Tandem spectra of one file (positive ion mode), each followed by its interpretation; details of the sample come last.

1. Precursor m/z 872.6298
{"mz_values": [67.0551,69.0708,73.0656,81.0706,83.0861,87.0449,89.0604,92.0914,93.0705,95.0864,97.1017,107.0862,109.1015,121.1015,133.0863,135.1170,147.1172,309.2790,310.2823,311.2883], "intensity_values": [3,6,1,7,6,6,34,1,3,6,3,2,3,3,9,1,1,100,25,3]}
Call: Ion C44H90NO15+, likely [M+NH4]+ of C44H86O15; structure open. Retention 14.3 min.
Assigned peaks: 309.2790 C20H37O2+; 133.0863 C6H13O3+; 95.0864 C7H11+; 89.0604 C4H9O2+; 87.0449 C4H7O2+; 83.0861 C6H11+; 81.0706 C6H9+; 69.0708 C5H9+
Possible structures for C44H86O15 [M+NH4]+ (probability): CCCCCCCCC=CCCCCCCCC(=O)OCCOCCOCCOCCOCCOCCOCCOCCOCCOCCOCCOCCOCCO (in silico): 0.20; none of these: 0.80

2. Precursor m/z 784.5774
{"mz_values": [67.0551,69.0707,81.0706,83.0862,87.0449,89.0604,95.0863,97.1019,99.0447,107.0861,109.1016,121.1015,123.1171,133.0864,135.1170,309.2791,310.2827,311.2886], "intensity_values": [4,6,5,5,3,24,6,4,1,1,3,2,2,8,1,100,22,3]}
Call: Ion C40H82NO13+, likely [M+NH4]+ of C40H78O13; structure open. Retention 14.4 min.
Assigned peaks: 309.2791 C20H37O2+; 133.0864 C6H13O3+; 95.0863 C7H11+; 89.0604 C4H9O2+; 83.0862 C6H11+; 81.0706 C6H9+; 69.0707 C5H9+
Possible structures for C40H78O13 [M+NH4]+ (probability): CCCCCCCCC=CCCCCCCCC(=O)OCCOCCOCCOCCOCCOCCOCCOCCOCCOCCOCCO (in silico): 0.20; none of these: 0.80

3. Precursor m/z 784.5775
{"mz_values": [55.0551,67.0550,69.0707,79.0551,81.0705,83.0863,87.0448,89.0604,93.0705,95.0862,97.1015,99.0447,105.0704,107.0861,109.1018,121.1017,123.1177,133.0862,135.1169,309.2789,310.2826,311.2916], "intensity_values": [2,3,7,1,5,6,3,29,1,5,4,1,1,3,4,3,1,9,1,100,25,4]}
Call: Ion C40H82NO13+, likely [M+NH4]+ of C40H78O13; structure open. Retention 14.5 min.
Assigned peaks: 309.2789 C20H37O2+; 133.0862 C6H13O3+; 97.1015 C7H13+; 95.0862 C7H11+; 89.0604 C4H9O2+; 83.0863 C6H11+; 81.0705 C6H9+; 69.0707 C5H9+
Possible structures for C40H78O13 [M+NH4]+ (probability): CCCCCCCCC=CCCCCCCCC(=O)OCCOCCOCCOCCOCCOCCOCCOCCOCCOCCOCCO (in silico): 0.20; none of these: 0.80

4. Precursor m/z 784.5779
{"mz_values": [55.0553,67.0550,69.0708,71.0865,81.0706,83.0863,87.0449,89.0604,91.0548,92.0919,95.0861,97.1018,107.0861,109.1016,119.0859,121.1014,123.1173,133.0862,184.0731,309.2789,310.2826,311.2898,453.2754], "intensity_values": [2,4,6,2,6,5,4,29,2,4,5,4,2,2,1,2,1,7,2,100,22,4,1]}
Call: Ion C40H82NO13+, likely [M+NH4]+ of C40H78O13; structure open. Retention 14.6 min.
Assigned peaks: 309.2789 C20H37O2+; 133.0862 C6H13O3+; 97.1018 C7H13+; 95.0861 C7H11+; 89.0604 C4H9O2+; 83.0863 C6H11+; 81.0706 C6H9+; 69.0708 C5H9+
Possible structures for C40H78O13 [M+NH4]+ (probability): CCCCCCCCC=CCCCCCCCC(=O)OCCOCCOCCOCCOCCOCCOCCOCCOCCOCCOCCO (in silico): 0.20; none of these: 0.80

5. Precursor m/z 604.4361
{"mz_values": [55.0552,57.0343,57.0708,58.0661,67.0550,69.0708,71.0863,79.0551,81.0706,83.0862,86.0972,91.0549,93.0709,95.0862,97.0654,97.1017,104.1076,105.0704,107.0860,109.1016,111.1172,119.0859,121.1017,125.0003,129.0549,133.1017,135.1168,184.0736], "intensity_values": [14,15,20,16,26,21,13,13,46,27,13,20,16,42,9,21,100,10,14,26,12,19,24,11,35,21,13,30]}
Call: LPC 24:2, C32H62NO7P, [M+H]+; lysophosphatidylcholine by its class-specific fragments. Double-bond position and branching are not determined. Retention 15.4 min.
Assigned peaks: 184.0736 C5H15NO4P+; 133.1017 C10H13+; 129.0549 C6H9O3+; 125.0003 C2H6O4P+; 119.0859 C9H11+; 111.1172 C8H15+; 109.1016 C8H13+; 107.0860 C8H11+; 105.0704 C8H9+; 104.1076 C5H14NO+; 97.1017 C7H13+; 97.0654 C6H9O+; 95.0862 C7H11+; 93.0709 C7H9+; 91.0549 C7H7+; 86.0972 C5H12N+; 83.0862 C6H11+; 81.0706 C6H9+; 79.0551 C6H7+; 71.0863 C5H11+; 69.0708 C5H9+; 67.0550 C5H7+; 58.0661 C3H8N+; 57.0708 C4H9+; 57.0343 C3H5O+; 55.0552 C4H7+

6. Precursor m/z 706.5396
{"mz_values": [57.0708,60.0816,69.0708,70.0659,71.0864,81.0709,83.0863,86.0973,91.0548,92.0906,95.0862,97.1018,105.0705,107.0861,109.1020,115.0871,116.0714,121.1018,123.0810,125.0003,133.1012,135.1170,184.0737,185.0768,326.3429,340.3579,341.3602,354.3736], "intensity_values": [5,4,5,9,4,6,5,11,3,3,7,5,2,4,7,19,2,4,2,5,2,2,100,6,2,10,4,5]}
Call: PC 30:0, C38H76NO8P, [M+H]+; phosphatidylcholine by its class-specific fragments. Only the total of carbons and double bonds is known. Retention 15.8 min.
Assigned peaks: 354.3736 C23H48NO+; 340.3579 C22H46NO+; 184.0737 C5H15NO4P+; 125.0003 C2H6O4P+; 109.1020 C8H13+; 97.1018 C7H13+; 95.0862 C7H11+; 86.0973 C5H12N+; 83.0863 C6H11+; 81.0709 C6H9+; 70.0659 C4H8N+; 69.0708 C5H9+; 57.0708 C4H9+

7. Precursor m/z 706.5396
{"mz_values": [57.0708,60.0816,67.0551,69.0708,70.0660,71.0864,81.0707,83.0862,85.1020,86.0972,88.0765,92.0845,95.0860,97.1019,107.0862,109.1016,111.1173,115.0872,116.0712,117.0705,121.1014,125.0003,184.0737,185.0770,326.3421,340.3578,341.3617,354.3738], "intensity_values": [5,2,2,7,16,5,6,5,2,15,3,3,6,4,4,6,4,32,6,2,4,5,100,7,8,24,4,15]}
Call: [M+H]+ of PC 30:0, C38H76NO8P (rule-based lipid annotation). Retention 15.9 min.
Assigned peaks: 354.3738 C23H48NO+; 340.3578 C22H46NO+; 326.3421 C21H44NO+; 184.0737 C5H15NO4P+; 125.0003 C2H6O4P+; 116.0712 C5H10NO2+; 109.1016 C8H13+; 107.0862 C8H11+; 97.1019 C7H13+; 95.0860 C7H11+; 86.0972 C5H12N+; 83.0862 C6H11+; 81.0707 C6H9+; 71.0864 C5H11+; 70.0660 C4H8N+; 69.0708 C5H9+; 57.0708 C4H9+

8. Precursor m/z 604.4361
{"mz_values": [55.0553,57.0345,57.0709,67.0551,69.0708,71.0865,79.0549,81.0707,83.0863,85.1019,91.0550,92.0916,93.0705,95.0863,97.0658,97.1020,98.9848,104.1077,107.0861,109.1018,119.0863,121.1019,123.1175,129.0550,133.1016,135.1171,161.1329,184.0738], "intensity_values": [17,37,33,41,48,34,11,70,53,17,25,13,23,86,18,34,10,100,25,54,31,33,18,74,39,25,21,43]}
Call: [M+H]+ of LPC 24:2, C32H62NO7P (rule-based lipid annotation). Double-bond position and branching are not determined. Retention 15.9 min.
Assigned peaks: 184.0738 C5H15NO4P+; 161.1329 C12H17+; 133.1016 C10H13+; 129.0550 C6H9O3+; 123.1175 C9H15+; 119.0863 C9H11+; 109.1018 C8H13+; 107.0861 C8H11+; 104.1077 C5H14NO+; 98.9848 H4O4P+; 97.1020 C7H13+; 97.0658 C6H9O+; 95.0863 C7H11+; 93.0705 C7H9+; 91.0550 C7H7+; 85.1019 C6H13+; 83.0863 C6H11+; 81.0707 C6H9+; 79.0549 C6H7+; 71.0865 C5H11+; 69.0708 C5H9+; 67.0551 C5H7+; 57.0709 C4H9+; 57.0345 C3H5O+; 55.0553 C4H7+

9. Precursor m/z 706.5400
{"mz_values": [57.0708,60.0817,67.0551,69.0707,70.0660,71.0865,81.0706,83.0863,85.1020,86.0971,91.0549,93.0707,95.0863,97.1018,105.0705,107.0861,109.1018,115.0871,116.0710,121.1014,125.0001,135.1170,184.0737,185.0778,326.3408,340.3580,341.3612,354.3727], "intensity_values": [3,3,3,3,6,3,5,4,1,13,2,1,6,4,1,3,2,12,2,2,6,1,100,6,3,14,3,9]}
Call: PC 30:0, C38H76NO8P, [M+H]+; phosphatidylcholine by its class-specific fragments. Retention 15.9 min.
Assigned peaks: 340.3580 C22H46NO+; 184.0737 C5H15NO4P+; 125.0001 C2H6O4P+; 95.0863 C7H11+; 86.0971 C5H12N+; 81.0706 C6H9+; 70.0660 C4H8N+

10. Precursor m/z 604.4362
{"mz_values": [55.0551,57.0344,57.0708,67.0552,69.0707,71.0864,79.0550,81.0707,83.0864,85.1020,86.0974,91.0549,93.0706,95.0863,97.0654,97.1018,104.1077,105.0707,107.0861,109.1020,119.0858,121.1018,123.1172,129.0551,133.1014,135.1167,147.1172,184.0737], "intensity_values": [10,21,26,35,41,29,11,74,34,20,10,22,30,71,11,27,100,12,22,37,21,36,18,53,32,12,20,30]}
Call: LPC 24:2, C32H62NO7P, [M+H]+; lysophosphatidylcholine by its class-specific fragments. Retention 16.0 min.
Assigned peaks: 184.0737 C5H15NO4P+; 147.1172 C11H15+; 133.1014 C10H13+; 129.0551 C6H9O3+; 123.1172 C9H15+; 119.0858 C9H11+; 109.1020 C8H13+; 107.0861 C8H11+; 105.0707 C8H9+; 104.1077 C5H14NO+; 97.1018 C7H13+; 97.0654 C6H9O+; 95.0863 C7H11+; 93.0706 C7H9+; 91.0549 C7H7+; 86.0974 C5H12N+; 85.1020 C6H13+; 83.0864 C6H11+; 81.0707 C6H9+; 79.0550 C6H7+; 71.0864 C5H11+; 69.0707 C5H9+; 67.0552 C5H7+; 57.0708 C4H9+; 57.0344 C3H5O+; 55.0551 C4H7+

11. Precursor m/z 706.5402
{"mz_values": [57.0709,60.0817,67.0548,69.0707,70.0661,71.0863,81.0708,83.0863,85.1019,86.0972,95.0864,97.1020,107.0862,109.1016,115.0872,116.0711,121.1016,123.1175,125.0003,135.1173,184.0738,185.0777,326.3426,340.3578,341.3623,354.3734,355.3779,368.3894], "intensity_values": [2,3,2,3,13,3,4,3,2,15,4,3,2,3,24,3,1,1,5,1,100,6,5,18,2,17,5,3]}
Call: Fragments are those of a phosphatidylcholine. Mass fits PC 30:0, C38H76NO8P, as [M+H]+. Only the total of carbons and double bonds is known. Retention 16.0 min.
Assigned peaks: 354.3734 C23H48NO+; 340.3578 C22H46NO+; 326.3426 C21H44NO+; 184.0738 C5H15NO4P+; 125.0003 C2H6O4P+; 95.0864 C7H11+; 86.0972 C5H12N+; 70.0661 C4H8N+

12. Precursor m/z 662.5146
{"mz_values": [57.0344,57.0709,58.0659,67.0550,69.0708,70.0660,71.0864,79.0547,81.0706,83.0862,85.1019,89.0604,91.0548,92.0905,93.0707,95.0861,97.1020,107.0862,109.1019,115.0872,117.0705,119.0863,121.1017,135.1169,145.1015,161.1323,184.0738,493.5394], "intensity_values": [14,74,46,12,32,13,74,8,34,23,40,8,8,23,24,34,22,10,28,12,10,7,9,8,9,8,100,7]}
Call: Lipid: PC O-28:1 (C36H72NO7P, [M+H]+). Sum composition; the individual chains are not resolved. Retention 16.0 min.
Assigned peaks: 184.0738 C5H15NO4P+; 161.1323 C12H17+; 145.1015 C11H13+; 119.0863 C9H11+; 117.0705 C9H9+; 109.1019 C8H13+; 107.0862 C8H11+; 97.1020 C7H13+; 95.0861 C7H11+; 93.0707 C7H9+; 91.0548 C7H7+; 85.1019 C6H13+; 83.0862 C6H11+; 81.0706 C6H9+; 79.0547 C6H7+; 71.0864 C5H11+; 70.0660 C4H8N+; 69.0708 C5H9+; 67.0550 C5H7+; 58.0659 C3H8N+; 57.0709 C4H9+; 57.0344 C3H5O+

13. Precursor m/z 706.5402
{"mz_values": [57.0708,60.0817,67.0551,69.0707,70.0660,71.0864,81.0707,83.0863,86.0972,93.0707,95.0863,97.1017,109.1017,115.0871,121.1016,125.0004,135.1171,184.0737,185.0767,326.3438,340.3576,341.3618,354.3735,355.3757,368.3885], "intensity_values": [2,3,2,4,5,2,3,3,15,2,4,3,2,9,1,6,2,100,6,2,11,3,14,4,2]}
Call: phosphatidylcholine; PC 30:0; C38H76NO8P; [M+H]+. Retention 16.0 min.
Assigned peaks: 354.3735 C23H48NO+; 340.3576 C22H46NO+; 184.0737 C5H15NO4P+; 125.0004 C2H6O4P+; 95.0863 C7H11+; 86.0972 C5H12N+; 70.0660 C4H8N+

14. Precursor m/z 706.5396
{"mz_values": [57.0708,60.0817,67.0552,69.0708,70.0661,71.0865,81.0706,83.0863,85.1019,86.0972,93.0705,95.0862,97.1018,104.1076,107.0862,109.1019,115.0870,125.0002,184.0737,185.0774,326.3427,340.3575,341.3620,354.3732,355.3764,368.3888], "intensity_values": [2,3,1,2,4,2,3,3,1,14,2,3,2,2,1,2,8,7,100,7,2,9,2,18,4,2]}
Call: phosphatidylcholine; PC 30:0; C38H76NO8P; [M+H]+. Retention 16.1 min.
Assigned peaks: 354.3732 C23H48NO+; 340.3575 C22H46NO+; 184.0737 C5H15NO4P+; 125.0002 C2H6O4P+; 86.0972 C5H12N+; 70.0661 C4H8N+

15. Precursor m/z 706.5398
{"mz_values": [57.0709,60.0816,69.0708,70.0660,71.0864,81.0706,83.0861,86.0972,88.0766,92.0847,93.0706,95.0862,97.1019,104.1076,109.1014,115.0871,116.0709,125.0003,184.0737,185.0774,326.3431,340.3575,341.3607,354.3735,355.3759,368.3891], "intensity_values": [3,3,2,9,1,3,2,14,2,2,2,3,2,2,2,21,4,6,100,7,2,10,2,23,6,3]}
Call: Level 3: PC 30:0 | C38H76NO8P | [M+H]+. Retention 16.1 min.
Assigned peaks: 354.3735 C23H48NO+; 340.3575 C22H46NO+; 184.0737 C5H15NO4P+; 125.0003 C2H6O4P+; 116.0709 C5H10NO2+; 86.0972 C5H12N+; 70.0660 C4H8N+

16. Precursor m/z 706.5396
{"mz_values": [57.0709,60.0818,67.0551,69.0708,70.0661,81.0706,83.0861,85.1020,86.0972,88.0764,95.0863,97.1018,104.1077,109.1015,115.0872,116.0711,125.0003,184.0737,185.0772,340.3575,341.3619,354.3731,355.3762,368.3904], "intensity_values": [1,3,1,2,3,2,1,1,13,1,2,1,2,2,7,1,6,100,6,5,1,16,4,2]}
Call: Lipid: PC 30:0 (C38H76NO8P, [M+H]+). Retention 16.2 min.
Assigned peaks: 354.3731 C23H48NO+; 340.3575 C22H46NO+; 184.0737 C5H15NO4P+; 125.0003 C2H6O4P+; 86.0972 C5H12N+

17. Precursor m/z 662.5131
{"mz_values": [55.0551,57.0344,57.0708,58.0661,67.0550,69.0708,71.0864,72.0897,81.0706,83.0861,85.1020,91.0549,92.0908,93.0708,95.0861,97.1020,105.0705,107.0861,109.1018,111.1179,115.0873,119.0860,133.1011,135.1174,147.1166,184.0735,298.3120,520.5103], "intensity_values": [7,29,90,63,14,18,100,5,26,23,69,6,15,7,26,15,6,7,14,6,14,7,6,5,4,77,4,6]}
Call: ether phosphatidylcholine; PC O-28:1; C36H72NO7P; [M+H]+. Only the total of carbons and double bonds is known. Retention 16.3 min.
Assigned peaks: 520.5103 C34H66NO2+ (loss of C2H7O5P); 298.3120 C19H40NO+; 184.0735 C5H15NO4P+; 147.1166 C11H15+; 133.1011 C10H13+; 119.0860 C9H11+; 111.1179 C8H15+; 109.1018 C8H13+; 107.0861 C8H11+; 105.0705 C8H9+; 97.1020 C7H13+; 95.0861 C7H11+; 93.0708 C7H9+; 91.0549 C7H7+; 85.1020 C6H13+; 83.0861 C6H11+; 81.0706 C6H9+; 71.0864 C5H11+; 69.0708 C5H9+; 67.0550 C5H7+; 58.0661 C3H8N+; 57.0708 C4H9+; 57.0344 C3H5O+; 55.0551 C4H7+

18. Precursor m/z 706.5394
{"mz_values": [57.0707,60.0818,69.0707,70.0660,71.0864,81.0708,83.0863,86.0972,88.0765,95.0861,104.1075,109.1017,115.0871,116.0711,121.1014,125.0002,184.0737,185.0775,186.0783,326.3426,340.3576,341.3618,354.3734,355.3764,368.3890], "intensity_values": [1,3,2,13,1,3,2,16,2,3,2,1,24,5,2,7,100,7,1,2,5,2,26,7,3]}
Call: phosphatidylcholine; PC 30:0; C38H76NO8P; [M+H]+. Sum composition; the individual chains are not resolved. Retention 16.3 min.
Assigned peaks: 354.3734 C23H48NO+; 340.3576 C22H46NO+; 184.0737 C5H15NO4P+; 125.0002 C2H6O4P+; 116.0711 C5H10NO2+; 86.0972 C5H12N+; 70.0660 C4H8N+

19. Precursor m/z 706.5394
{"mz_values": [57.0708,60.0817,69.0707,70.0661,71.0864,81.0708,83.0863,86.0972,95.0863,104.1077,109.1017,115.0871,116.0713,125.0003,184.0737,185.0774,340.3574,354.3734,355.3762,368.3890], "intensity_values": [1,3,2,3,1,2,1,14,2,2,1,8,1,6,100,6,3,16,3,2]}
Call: [M+H]+ of PC 30:0, C38H76NO8P (rule-based lipid annotation). Retention 16.3 min.
Assigned peaks: 354.3734 C23H48NO+; 184.0737 C5H15NO4P+; 125.0003 C2H6O4P+; 86.0972 C5H12N+

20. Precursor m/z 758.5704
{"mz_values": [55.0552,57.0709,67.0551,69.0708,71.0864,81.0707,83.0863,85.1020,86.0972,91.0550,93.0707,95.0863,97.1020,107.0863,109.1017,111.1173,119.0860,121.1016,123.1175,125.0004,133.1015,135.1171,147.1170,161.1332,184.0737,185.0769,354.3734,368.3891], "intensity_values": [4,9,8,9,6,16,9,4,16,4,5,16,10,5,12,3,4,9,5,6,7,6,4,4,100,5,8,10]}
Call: [M+H]+ of PC 34:2, C42H80NO8P (rule-based lipid annotation). Retention 16.3 min.
Assigned peaks: 368.3891 C24H50NO+; 354.3734 C23H48NO+; 184.0737 C5H15NO4P+; 147.1170 C11H15+; 133.1015 C10H13+; 125.0004 C2H6O4P+; 123.1175 C9H15+; 119.0860 C9H11+; 109.1017 C8H13+; 107.0863 C8H11+; 97.1020 C7H13+; 95.0863 C7H11+; 93.0707 C7H9+; 86.0972 C5H12N+; 83.0863 C6H11+; 81.0707 C6H9+; 71.0864 C5H11+; 69.0708 C5H9+; 67.0551 C5H7+; 57.0709 C4H9+

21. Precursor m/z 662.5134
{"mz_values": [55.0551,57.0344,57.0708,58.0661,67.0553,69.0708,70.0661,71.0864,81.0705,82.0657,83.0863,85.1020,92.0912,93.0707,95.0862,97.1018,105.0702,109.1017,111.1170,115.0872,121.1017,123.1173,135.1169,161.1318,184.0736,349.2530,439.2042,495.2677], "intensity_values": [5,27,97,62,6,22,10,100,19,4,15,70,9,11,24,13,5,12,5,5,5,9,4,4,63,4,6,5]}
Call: Lipid: PC O-28:1 (C36H72NO7P, [M+H]+). Only the total of carbons and double bonds is known. Retention 16.4 min.
Assigned peaks: 184.0736 C5H15NO4P+; 123.1173 C9H15+; 111.1170 C8H15+; 109.1017 C8H13+; 105.0702 C8H9+; 97.1018 C7H13+; 95.0862 C7H11+; 93.0707 C7H9+; 85.1020 C6H13+; 83.0863 C6H11+; 82.0657 C5H8N+; 81.0705 C6H9+; 71.0864 C5H11+; 70.0661 C4H8N+; 69.0708 C5H9+; 67.0553 C5H7+; 58.0661 C3H8N+; 57.0708 C4H9+; 57.0344 C3H5O+; 55.0551 C4H7+

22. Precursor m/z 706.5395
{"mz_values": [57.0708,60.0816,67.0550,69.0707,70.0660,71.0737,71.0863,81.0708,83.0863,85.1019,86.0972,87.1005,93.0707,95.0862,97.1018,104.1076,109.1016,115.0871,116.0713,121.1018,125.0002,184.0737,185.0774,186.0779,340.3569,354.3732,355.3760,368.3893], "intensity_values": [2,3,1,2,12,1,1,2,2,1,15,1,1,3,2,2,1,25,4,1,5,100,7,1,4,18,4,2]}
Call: Lipid: PC 30:0 (C38H76NO8P, [M+H]+). Retention 16.4 min.
Assigned peaks: 354.3732 C23H48NO+; 184.0737 C5H15NO4P+; 125.0002 C2H6O4P+; 116.0713 C5H10NO2+; 86.0972 C5H12N+; 70.0660 C4H8N+

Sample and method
Source: Theonella swinhoei
MS platform: Q Exactive
Preparation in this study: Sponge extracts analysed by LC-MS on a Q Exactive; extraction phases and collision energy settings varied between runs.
Extract: 1-phase extraction
Title: Theonella swinhoei (white chemotype)
Repository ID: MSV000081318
